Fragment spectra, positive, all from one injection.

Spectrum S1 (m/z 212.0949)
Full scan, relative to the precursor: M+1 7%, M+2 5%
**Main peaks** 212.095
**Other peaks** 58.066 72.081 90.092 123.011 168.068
Ion formula C7H18NO4S+; adduct and structure open. Likely class: Organic sulfonic acids and derivatives. Eluted at 0.8 min. CE 35.

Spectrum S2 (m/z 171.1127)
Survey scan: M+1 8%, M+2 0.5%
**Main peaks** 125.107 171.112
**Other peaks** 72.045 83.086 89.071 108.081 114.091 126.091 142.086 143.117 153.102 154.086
Ion formula C8H15N2O2+; adduct and structure open. Eluted at 0.8 min. CE 35.

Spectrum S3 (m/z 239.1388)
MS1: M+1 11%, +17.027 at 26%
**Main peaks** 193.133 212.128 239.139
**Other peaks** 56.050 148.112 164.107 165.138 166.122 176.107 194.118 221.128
Ion formula C12H19N2O3+; adduct and structure open. Likely class: Carboxylic acids and derivatives. Eluted at 1.0 min. CE 35.
Ranked candidates for C12H18N2O3 [M+H]+: O=C(O)C1C2CNCC(C2)C2CCCC(=O)N21, p=4% | 2-amino-6-(2-formyl-5-methylpyrrol-1-yl)hexanoic acid, Cc1ccc(C=O)n1CCCCC(N)C(=O)O (in silico), p=4% | O=C(O)C1CC2(CN1)CC1(CCCC1)NC2=O, p=3% | none of these, p=89%

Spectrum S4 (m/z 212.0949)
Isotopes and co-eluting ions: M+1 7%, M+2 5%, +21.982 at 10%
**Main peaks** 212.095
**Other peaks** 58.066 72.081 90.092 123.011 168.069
Ion formula C7H18NO4S+; adduct and structure open. Eluted at 1.2 min. CE 35.

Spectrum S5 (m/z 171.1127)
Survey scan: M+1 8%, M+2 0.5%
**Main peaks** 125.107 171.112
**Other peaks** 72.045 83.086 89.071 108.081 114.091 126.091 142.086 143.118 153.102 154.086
Ion formula C8H15N2O2+; adduct and structure open. Eluted at 1.2 min. CE 35.

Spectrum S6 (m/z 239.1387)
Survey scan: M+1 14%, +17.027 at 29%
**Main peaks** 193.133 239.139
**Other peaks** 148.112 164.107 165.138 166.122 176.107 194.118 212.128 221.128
Ion formula C12H19N2O3+; adduct and structure open. Eluted at 1.4 min. CE 35.
Ranked candidates for C12H18N2O3 [M+H]+: O=C(O)C1C2CNCC(C2)C2CCCC(=O)N21, p=4% | 2-amino-6-(2-formyl-5-methylpyrrol-1-yl)hexanoic acid, Cc1ccc(C=O)n1CCCCC(N)C(=O)O (in silico), p=4% | O=C(O)C1CC2(CN1)CC1(CCCC1)NC2=O, p=3% | none of these, p=89%

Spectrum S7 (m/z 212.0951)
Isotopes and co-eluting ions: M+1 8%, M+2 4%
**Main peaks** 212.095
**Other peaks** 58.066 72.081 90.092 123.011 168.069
Ion formula C7H18NO4S+; adduct and structure open. Eluted at 2.0 min. CE 35.
Ranked candidates for C7H17NO4S [M+H]+: C[N+](C)(CCO)CCCS(=O)(=O)[O-], p=30% | none of these, p=70%

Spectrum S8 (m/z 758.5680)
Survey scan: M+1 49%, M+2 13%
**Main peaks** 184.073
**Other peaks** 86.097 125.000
Level 3: PC 34:2 | C42H80NO8P | [M+H]+. Eluted at 2.2 min. CE 35.

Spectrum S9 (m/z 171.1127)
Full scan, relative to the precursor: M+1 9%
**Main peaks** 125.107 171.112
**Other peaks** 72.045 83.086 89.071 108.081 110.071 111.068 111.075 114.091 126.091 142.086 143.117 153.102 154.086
Ion formula C8H15N2O2+; adduct and structure open. Eluted at 2.4 min. CE 35.

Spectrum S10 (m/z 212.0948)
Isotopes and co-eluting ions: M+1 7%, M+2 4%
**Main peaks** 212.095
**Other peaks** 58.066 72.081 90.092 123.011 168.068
Ion formula C7H18NO4S+; adduct and structure open. Likely class: Organic sulfonic acids and derivatives. Eluted at 2.4 min. CE 35.

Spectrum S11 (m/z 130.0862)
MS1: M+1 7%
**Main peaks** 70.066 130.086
Ion formula C6H12NO2+; adduct and structure open. Eluted at 2.4 min. CE 35.

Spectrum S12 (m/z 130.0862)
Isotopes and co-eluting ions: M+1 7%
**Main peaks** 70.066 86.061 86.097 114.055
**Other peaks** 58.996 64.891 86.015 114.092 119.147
Ion formula C6H12NO2+; adduct and structure open. Eluted at 2.5 min. CE 35.

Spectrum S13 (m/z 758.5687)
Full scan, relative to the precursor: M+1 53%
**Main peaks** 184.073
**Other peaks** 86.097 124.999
PC 34:2, C42H80NO8P, [M+H]+; phosphatidylcholine by its class-specific fragments. Eluted at 2.6 min. CE 35.

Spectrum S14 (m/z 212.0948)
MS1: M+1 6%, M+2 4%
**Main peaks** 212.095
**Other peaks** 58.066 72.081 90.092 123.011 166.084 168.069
Ion formula C7H18NO4S+; adduct and structure open. Eluted at 2.8 min. CE 35.

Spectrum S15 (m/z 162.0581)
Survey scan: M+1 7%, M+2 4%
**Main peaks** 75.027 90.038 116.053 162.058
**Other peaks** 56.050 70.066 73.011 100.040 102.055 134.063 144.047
Ion formula C6H12NO2S+; adduct and structure open. Eluted at 3.0 min. CE 35.
Ranked candidates for C6H11NO2S [M+H]+: 2-methyl-1,3-thiazinane-4-carboxylic acid, CC1NC(C(=O)O)CCS1, p=7% | 2-(ethenylamino)-4-sulfanylbutanoic acid, C=CNC(CCS)C(=O)O, p=6% | O=C1SCCC1NCCO (in silico), p=5% | none of these, p=82%

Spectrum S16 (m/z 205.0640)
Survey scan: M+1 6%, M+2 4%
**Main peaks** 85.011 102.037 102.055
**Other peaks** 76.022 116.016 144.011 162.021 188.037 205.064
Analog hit: Cys-gly | NC(CS)C(=O)NCC(=O)O | [M+H]+ | delta +26.0157 | +C2H2. 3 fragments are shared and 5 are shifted. Formula C7H12N2O3S, [M+H]+. Probably C2H2 more (two carbons and a double bond); the site is not known. Treat the relationship as a lead only. Eluted at 3.0 min. CE 35.

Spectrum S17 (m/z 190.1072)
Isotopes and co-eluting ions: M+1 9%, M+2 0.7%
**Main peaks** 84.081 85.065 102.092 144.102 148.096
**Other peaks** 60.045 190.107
Ion formula C8H16NO4+; adduct and structure open. Eluted at 3.2 min. CE 35.

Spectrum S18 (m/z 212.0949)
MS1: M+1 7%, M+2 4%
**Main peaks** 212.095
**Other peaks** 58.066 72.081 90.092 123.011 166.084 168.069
Ion formula C7H18NO4S+; adduct and structure open. Eluted at 3.2 min. CE 35.

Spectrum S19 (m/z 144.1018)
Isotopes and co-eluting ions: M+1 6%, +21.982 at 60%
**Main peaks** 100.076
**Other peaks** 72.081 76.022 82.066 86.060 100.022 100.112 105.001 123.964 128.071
Ion formula C7H14NO2+; adduct and structure open. Eluted at 3.6 min. CE 35.

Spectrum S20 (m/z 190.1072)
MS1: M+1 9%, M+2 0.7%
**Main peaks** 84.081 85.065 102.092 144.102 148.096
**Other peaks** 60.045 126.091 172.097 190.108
Ion formula C8H16NO4+; adduct and structure open. Eluted at 3.6 min. CE 35.

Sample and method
Organism or sample type: Saccharomyces cerevisiae
Acquired on: Thermo Q Exactive Orbitrap
Material: yeast cells
Genotype: wild type
Extract: 80% methanol
Medium: yeast Synthetic Complete Medium
Dataset: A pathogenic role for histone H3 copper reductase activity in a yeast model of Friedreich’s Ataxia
